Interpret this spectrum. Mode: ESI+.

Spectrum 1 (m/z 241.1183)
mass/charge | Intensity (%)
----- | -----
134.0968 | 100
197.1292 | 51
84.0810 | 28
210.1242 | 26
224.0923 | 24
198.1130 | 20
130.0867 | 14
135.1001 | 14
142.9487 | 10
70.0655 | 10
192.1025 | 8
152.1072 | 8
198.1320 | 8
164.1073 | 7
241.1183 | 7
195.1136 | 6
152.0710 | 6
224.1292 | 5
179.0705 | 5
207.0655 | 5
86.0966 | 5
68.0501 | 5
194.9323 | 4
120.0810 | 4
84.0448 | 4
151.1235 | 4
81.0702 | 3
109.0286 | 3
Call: Fragments: 197.1292 C10H17N2O2+, 134.0968 C9H12N+. Best ion formula, uncertain: C11H17N2O4+. Likely class: Carboxylic acids and derivatives. Estimated probability 0.82. Observed at 1.7 min.

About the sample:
Source: Homo sapiens
MS platform: Q Exactive
Preparation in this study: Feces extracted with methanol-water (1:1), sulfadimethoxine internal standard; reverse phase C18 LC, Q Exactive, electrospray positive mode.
Extract: methanol-water (1:1)
Material: feces
Treatment: vegan diet
Method: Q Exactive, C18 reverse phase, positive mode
Material form: aqueous
Dataset: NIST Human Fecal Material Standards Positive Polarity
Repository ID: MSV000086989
